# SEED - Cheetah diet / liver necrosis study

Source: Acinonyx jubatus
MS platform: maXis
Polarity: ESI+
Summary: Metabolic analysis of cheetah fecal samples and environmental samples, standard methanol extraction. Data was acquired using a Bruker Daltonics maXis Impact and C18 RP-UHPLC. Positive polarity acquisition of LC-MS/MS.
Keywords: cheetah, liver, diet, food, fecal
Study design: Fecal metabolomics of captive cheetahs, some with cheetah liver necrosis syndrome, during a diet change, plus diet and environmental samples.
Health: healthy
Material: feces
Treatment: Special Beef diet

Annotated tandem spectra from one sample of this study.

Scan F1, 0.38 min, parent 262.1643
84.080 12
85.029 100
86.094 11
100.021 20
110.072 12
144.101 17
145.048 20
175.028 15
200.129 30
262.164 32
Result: Fragments are those of a acylcarnitine. Mass fits CAR 5:0;O, C12H23NO5, as [M+H]+. The places of the oxygens and of any double bond are not determined.
Annotated peaks: 262.164 precursor; 144.101 C7H14NO2+ loss of C5H10O3; 85.029 C4H5O2+ loss of C8H19NO3; 84.080 C5H10N+ loss of C7H14O5

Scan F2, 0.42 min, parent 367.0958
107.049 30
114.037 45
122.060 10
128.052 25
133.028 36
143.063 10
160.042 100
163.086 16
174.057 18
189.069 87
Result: C16H19N2O6S+; most likely C16H18N2O6S as [M+H]+. No structure assigned.
Annotated peaks: 189.069 C7H13N2O2S+ loss of C9H6O4; 174.057 C7H12NO2S+ loss of C9H7NO4; 163.086 C9H11N2O+; 160.042 C6H10NO2S+; 143.063 C6H11N2S+; 133.028 C8H5O2+; 128.052 C6H10NS+; 122.060 C7H8NO+; 114.037 C5H8NS+; 107.049 C7H7O+

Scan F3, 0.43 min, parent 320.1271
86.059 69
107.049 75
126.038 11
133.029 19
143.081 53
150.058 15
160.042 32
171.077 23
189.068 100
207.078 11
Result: C12H22N3O5S+; most likely C12H21N3O5S as [M+H]+. No structure assigned. Likely class: Carboxylic acids and derivatives.
Chance of each structure for C12H21N3O5S [M+H]+: CSCCC(NC(=O)CNC(=O)C1CC(O)CN1)C(=O)O (in silico) 0.19; something else 0.81
Annotated peaks: 189.068 C7H13N2O2S+ loss of C5H9NO3; 171.077 C7H11N2O3+ loss of C5H11NO2S; 160.042 C6H10NO2S+ loss of C6H12N2O3; 150.058 C5H12NO2S+ loss of C7H10N2O3; 143.081 C6H11N2O2+ loss of C6H11NO3S; 133.029 C8H5O2+ loss of C4H17N3O3S; 126.038 C6H8NS+ loss of C6H14N2O5; 107.049 C7H7O+; 86.059 C4H8NO+

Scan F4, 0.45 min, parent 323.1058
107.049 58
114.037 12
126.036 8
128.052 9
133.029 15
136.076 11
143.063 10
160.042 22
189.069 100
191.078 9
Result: C15H19N2O4S+; most likely C15H18N2O4S as [M+H]+. No structure assigned.
Annotated peaks: 189.069 C7H13N2O2S+ loss of C8H6O2; 160.042 C6H10NO2S+ loss of C9H9NO2; 143.063 C6H11N2S+ loss of C9H8O4; 136.076 C8H10NO+ loss of C7H9NO3S; 133.029 C8H5O2+ loss of C7H14N2O2S; 128.052 C6H10NS+ loss of C9H9NO4; 114.037 C5H8NS+; 107.049 C7H7O+

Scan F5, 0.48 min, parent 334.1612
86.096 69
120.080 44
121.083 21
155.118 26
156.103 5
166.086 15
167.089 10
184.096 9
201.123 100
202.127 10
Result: C13H24N3O7+; most likely C13H23N3O7 as [M+H]+. No structure assigned.
Chance of each structure for C13H23N3O7 [M+H]+: Asp-Leu-Ser, CC(C)CC(NC(=O)C(N)CC(=O)O)C(=O)NC(CO)C(=O)O 0.07; Asp-Ile-Ser, CCC(C)C(NC(=O)C(N)CC(=O)O)C(=O)NC(CO)C(=O)O 0.03; something else 0.90
Annotated peaks: 201.123 C9H17N2O3+ loss of C4H7NO4; 184.096 C9H14NO3+ loss of C4H10N2O4; 166.086 C9H12NO2+ loss of C4H12N2O5; 155.118 C8H15N2O+ loss of C5H9NO6; 120.080 C8H10N+; 86.096 C5H12N+

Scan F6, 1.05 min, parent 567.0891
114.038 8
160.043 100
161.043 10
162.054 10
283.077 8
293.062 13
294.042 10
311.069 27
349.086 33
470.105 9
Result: Not annotated.

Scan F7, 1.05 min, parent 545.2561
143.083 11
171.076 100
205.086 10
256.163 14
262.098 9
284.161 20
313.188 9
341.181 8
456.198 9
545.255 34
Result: C22H37N6O10+; most likely C22H36N6O10 as [M+H]+. No structure assigned. Likely class: Polypeptides.
Annotated peaks: 545.255 precursor; 456.198 C20H30N3O9+ loss of C2H7N3O; 284.161 C15H24O5+•; 262.098 C16H12N3O+; 256.163 C10H20N6O2+•; 205.086 C12H13O3+; 171.076 C7H11N2O3+

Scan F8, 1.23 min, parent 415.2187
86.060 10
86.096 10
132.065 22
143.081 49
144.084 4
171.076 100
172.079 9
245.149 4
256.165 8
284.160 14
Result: C18H31N4O7+; most likely C18H30N4O7 as [M+H]+. No structure assigned. Likely class: Carboxylic acids and derivatives.
Chance of each structure for C18H30N4O7 [M+H]+: CC(C)CC(NC(=O)CNC(=O)C1CC(O)CN1)C(=O)N1CC(O)CC1C(=O)O (in silico) 0.07; CC(=O)NC(C)C(=O)NCC(=O)NC(CC(C)C)C(=O)N1CC(O)CC1C(=O)O (in silico) 0.03; something else 0.90
Annotated peaks: 284.160 C13H22N3O4+ loss of C5H9NO3; 256.165 C12H22N3O3+ loss of C6H9NO4; 171.076 C7H11N2O3+; 143.081 C6H11N2O2+; 132.065 C5H10NO3+; 86.096 C5H12N+; 86.060 C4H8NO+

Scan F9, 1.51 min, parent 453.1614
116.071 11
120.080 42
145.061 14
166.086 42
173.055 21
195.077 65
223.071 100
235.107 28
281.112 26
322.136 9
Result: C19H25N4O9+; most likely C19H24N4O9 as [M+H]+. No structure assigned.
Chance of each structure for C19H24N4O9 [M+H]+: NC(CC(=O)O)C(=O)NCC(=O)NC(CC(=O)O)C(=O)NC(Cc1ccccc1)C(=O)O (in silico) 0.08; NCC(=O)NC(CC(=O)O)C(=O)NC(CC(=O)O)C(=O)NC(Cc1ccccc1)C(=O)O (in silico) 0.07; something else 0.85
Annotated peaks: 281.112 C13H17N2O5+ loss of C6H8N2O4; 235.107 C12H15N2O3+; 223.071 C10H11N2O4+; 195.077 C9H11N2O3+; 173.055 C6H9N2O4+; 166.086 C9H12NO2+; 145.061 C5H9N2O3+; 120.080 C8H10N+; 116.071 C5H10NO2+

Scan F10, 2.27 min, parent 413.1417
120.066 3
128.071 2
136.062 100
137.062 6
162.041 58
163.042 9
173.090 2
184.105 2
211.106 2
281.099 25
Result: Putatively N6-Threonylcarbamoyladenosine (C15H20N6O8, [M+H]+): n1cnc(NC(=O)NC(C(=O)O)C(C)O)c2ncn(C3OC(CO)C(O)C3O)c12. Class: Nucleosides, nucleotides, and analogues > Purine nucleosides.
Annotated peaks: 281.099 C10H13N6O4+ from *n1cnc2c(NC(=O)NC(C(=O)O)C(C)O)ncnc21; 162.041 C6H4N5O+; 136.062 C5H6N5+ protonated adenine; 120.066 C4H10NO3+ from *NC(C(=O)O)C(C)O

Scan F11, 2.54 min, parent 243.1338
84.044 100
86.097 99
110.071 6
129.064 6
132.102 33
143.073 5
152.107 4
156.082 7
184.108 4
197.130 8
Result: The ion is C11H19N2O4+. Likely class: Carboxylic acids and derivatives.
Annotated peaks: 152.107 C9H14NO+ loss of C2H5NO3; 132.102 C6H14NO2+ loss of C5H5NO2; 86.097 C5H12N+ loss of C6H7NO4; 84.044 C4H6NO+ loss of C7H13NO3

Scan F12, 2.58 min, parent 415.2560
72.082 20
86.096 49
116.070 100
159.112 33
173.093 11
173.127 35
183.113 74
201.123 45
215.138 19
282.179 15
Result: C19H35N4O6+; most likely C19H34N4O6 as [M+H]+. No structure assigned.
Chance of each structure for C19H34N4O6 [M+H]+: CC(C)CC(N)C(=O)NC(CO)C(=O)NC(C(=O)N1CCCC1C(=O)O)C(C)C (in silico) 0.09; CCC(C)C(N)C(=O)NC(CO)C(=O)NC(C(=O)N1CCCC1C(=O)O)C(C)C (in silico) 0.05; something else 0.86
Annotated peaks: 215.138 C10H19N2O3+; 201.123 C9H17N2O3+; 183.113 C9H15N2O2+; 173.093 C7H13N2O3+; 159.112 C7H15N2O2+; 116.070 C5H10NO2+; 86.096 C5H12N+

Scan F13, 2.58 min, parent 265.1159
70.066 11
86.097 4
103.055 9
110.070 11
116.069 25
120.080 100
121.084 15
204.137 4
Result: The ion is C11H18N2NaO4+. Likely class: Carboxylic acids and derivatives. Another ion of the same compound would help confirm this.
Annotated peaks: 120.080 C8H10N+ loss of C3H8NNaO4; 103.055 C8H7+ loss of C3H11N2NaO4; 70.066 C4H8N+ loss of C7H10NNaO4

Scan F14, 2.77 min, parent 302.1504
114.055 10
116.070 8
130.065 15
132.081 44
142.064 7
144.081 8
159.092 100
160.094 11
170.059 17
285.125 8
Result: C16H19N3O3, [M+H]+: trp-pro or an isomer (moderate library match). NC(Cc1c[nH]c2ccccc12)C(=O)N1CCCC1C(=O)O. (Organic acids and derivatives > Carboxylic acids and derivatives).
Annotated peaks: 170.059 C11H8NO+ loss of C5H12N2O2; 159.092 C10H11N2+ loss of C6H9NO3; 144.081 C10H10N+ loss of C6H10N2O3; 132.081 C9H10N+ loss of C7H10N2O3

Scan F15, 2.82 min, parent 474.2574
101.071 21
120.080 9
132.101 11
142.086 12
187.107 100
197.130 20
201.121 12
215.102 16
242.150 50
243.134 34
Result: C20H36N5O8+; most likely C20H35N5O8 as [M+H]+. No structure assigned.
Annotated peaks: 243.134 C11H19N2O4+; 242.150 C11H20N3O3+; 215.102 C9H15N2O4+; 187.107 C8H15N2O3+; 142.086 C7H12NO2+; 132.101 C6H14NO2+; 120.080 C8H10N+; 101.071 C4H9N2O+

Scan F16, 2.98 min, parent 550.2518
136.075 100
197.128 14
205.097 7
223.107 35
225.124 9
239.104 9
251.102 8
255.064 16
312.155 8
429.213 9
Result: C25H36N5O9+; most likely C25H35N5O9 as [M+H]+. No structure assigned. Likely class: Polypeptides.
Chance of each structure for C25H35N5O9 [M+H]+: CC(C)CC(NC(=O)C1CCC(=O)N1)C(=O)NC(CO)C(=O)NC(Cc1ccc(O)cc1)C(=O)NCC(=O)O (in silico) 0.12; CCC(C)C(NC(=O)C1CCC(=O)N1)C(=O)NC(CO)C(=O)NC(Cc1ccc(O)cc1)C(=O)NCC(=O)O (in silico) 0.04; something else 0.84
Annotated peaks: 312.155 C14H22N3O5+; 255.064 C15H11O4+; 251.102 C12H15N2O4+; 225.124 C11H17N2O3+; 223.107 C11H15N2O3+; 205.097 C11H13N2O2+; 197.128 C10H17N2O2+; 136.075 C8H10NO+

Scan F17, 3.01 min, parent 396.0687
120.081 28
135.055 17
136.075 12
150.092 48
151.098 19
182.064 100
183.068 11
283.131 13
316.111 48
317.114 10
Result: C16H18N3O5S2+; most likely C16H17N3O5S2 as [M+H]+. No structure assigned.
Chance of each structure for C16H17N3O5S2 [M+H]+: COc1c(C)cnc(CSc2nc3ccc(OS(=O)(=O)O)cc3[nH]2)c1C (in silico) 0.22; something else 0.78
Annotated peaks: 316.111 C16H18N3O2S+ loss of SO3; 283.131 C16H17N3O2+•; 182.064 C9H12NOS+; 151.098 C9H13NO+•; 150.092 C9H12NO+; 136.075 C8H10NO+; 135.055 C7H7N2O+; 120.081 C8H10N+

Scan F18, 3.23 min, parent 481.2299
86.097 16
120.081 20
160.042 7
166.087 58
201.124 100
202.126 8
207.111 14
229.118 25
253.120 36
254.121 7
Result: C22H33N4O8+; most likely C22H32N4O8 as [M+H]+. No structure assigned. Likely class: Polypeptides.
Chance of each structure for C22H32N4O8 [M+H]+: CC(C)CC(NC(=O)C(N)CC(=O)O)C(=O)NC(CO)C(=O)NC(Cc1ccccc1)C(=O)O (in silico) 0.08; CCC(C)C(NC(=O)C(N)CC(=O)O)C(=O)NC(CO)C(=O)NC(Cc1ccccc1)C(=O)O (in silico) 0.06; something else 0.86
Annotated peaks: 229.118 C10H17N2O4+; 201.124 C9H17N2O3+; 166.087 C9H12NO2+; 120.081 C8H10N+; 86.097 C5H12N+

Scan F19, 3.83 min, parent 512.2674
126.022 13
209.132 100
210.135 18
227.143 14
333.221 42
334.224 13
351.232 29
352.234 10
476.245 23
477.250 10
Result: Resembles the [M+H]+ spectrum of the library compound (CC(CCC(=O)NCCS(=O)(=O)O)C1CCC2C3C(O)CC4CC(=O)CCC4(C)C3CC(O)C12C, m/z 514.2833); the precursor differs by -H2. 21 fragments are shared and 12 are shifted. That gives C26H41NO7S ([M+H]+). The link is tentative.
Annotated peaks: 476.245 C26H38NO5S+ loss of 2 H2O; 351.232 C24H31O2+ loss of C2H11NO5S; 333.221 C24H29O+ loss of C2H13NO6S; 227.143 C16H19O+; 209.132 C16H17+; 126.022 C2H8NO3S+

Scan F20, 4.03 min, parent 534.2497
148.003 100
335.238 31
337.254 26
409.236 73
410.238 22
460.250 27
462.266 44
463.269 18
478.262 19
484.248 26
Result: C26H41NNaO7S+; most likely C26H41NO7S as [M+Na]+. No structure assigned. Likely class: Steroids and steroid derivatives.
Annotated peaks: 460.250 C24H39NNaO4S+ loss of C2H2O3; 335.238 C19H36NaOS+ loss of C7H5NO6

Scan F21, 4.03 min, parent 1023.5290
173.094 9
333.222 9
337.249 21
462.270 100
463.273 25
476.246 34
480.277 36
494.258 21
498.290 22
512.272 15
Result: The ion is C52H83N2O14S2+. Likely class: Steroids and steroid derivatives. Another ion of the same compound would help confirm this.
Annotated peaks: 480.277 C26H42NO5S+; 476.246 C26H38NO5S+; 337.249 C19H33N2O3+; 333.222 C24H29O+

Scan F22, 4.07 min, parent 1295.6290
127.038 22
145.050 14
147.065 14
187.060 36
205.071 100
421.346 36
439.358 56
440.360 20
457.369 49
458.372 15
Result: C61H99O29+; most likely C61H98O29 as [M+H]+. No structure assigned. Likely class: Organooxygen compounds.
Annotated peaks: 439.358 C30H47O2+; 421.346 C30H45O+; 205.071 C8H13O6+; 187.060 C8H11O5+; 147.065 C6H11O4+; 145.050 C6H9O4+; 127.038 C6H7O3+

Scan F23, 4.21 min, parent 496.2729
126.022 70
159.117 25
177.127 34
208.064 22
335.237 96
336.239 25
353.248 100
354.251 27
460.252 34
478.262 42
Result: C26H42NO6S+; most likely C26H41NO6S as [M+H]+. No structure assigned. Likely class: Steroids and steroid derivatives.
Chance of each structure for C26H41NO6S [M+H]+: CC(CCC(=O)NCCS(=O)(=O)O)C1CCC2C3CCC4CC(=O)CCC4(C)C3=CC(O)C12C (in silico) 0.10; CC(CCC(=O)NCCS(=O)(=O)O)C1CCC2C3C(=O)C=C4CC(O)CCC4(C)C3CCC12C (in silico) 0.04; CC(CCC(=O)NCCS(=O)(=O)O)C1CCC2C3=C(C(=O)CC21C)C1(C)CCC(O)CC1CC3 (in silico) 0.04; something else 0.82
Annotated peaks: 478.262 C26H40NO5S+ loss of H2O; 460.252 C26H38NO4S+ loss of 2 H2O; 353.248 C24H33O2+ loss of C2H9NO4S; 335.237 C24H31O+ loss of C2H11NO5S; 208.064 C7H14NO4S+; 177.127 C12H17O+; 159.117 C12H15+; 126.022 C2H8NO3S+

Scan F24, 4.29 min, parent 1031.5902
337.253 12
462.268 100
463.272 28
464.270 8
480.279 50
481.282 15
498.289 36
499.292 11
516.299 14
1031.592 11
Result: The ion is C52H91N2O14S2+. Likely class: Steroids and steroid derivatives.
Annotated peaks: 1031.592 precursor; 462.268 C22H40NO9+

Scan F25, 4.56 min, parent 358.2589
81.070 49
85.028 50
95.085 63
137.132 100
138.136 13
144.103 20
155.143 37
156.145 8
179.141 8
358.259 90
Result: acylcarnitine; CAR 12:1;O; C19H35NO5; [M+H]+.
Annotated peaks: 358.259 precursor; 155.143 C10H19O+; 137.132 C10H17+; 95.085 C7H11+; 85.028 C4H5O2+; 81.070 C6H9+

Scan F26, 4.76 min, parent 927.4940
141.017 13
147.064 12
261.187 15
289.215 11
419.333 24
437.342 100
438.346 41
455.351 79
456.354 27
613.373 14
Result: C47H75O18+; most likely C47H74O18 as [M+H]+. No structure assigned. Likely class: Prenol lipids.
Annotated peaks: 613.373 C36H53O8+; 455.351 C30H47O3+; 437.342 C30H45O2+; 289.215 C19H29O2+; 147.064 C6H11O4+

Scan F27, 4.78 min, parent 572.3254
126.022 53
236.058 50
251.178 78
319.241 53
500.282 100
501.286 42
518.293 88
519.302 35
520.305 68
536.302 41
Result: The ion is C29H50NO8S+. Likely class: Steroids and steroid derivatives.
Annotated peaks: 536.302 C29H46NO6S+ loss of 2 H2O; 519.302 C29H45NO5S+•; 518.293 C29H44NO5S+ loss of 3 H2O; 500.282 C29H42NO4S+ loss of H8O4; 236.058 C8H14NO5S+; 126.022 C2H8NO3S+

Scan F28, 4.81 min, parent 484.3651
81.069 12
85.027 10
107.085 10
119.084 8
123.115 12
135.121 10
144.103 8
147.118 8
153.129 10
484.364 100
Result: Level 3: CAR 20:2;O2 | C27H49NO6 | [M+H]+.
Annotated peaks: 484.364 precursor; 147.118 C11H15+; 144.103 C7H14NO2+; 119.084 C9H11+; 107.085 C8H11+; 81.069 C6H9+

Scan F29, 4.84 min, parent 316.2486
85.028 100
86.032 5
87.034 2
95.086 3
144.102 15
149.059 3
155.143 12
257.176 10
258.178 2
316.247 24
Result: [M+H]+ of CAR 10:0, C17H33NO4; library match, given at the level the spectrum supports. Class: acylcarnitine.
Annotated peaks: 316.247 precursor; 155.143 C10H19O+ loss of C7H15NO3; 144.102 C7H14NO2+ loss of C10H20O2; 95.086 C7H11+; 85.028 C4H5O2+

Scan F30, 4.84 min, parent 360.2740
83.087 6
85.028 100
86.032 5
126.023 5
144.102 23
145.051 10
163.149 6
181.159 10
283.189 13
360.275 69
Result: Level 3: CAR 12:0;O | C19H37NO5 | [M+H]+.
Annotated peaks: 360.275 precursor; 181.159 C12H21O+ loss of C7H17NO4; 144.102 C7H14NO2+; 85.028 C4H5O2+
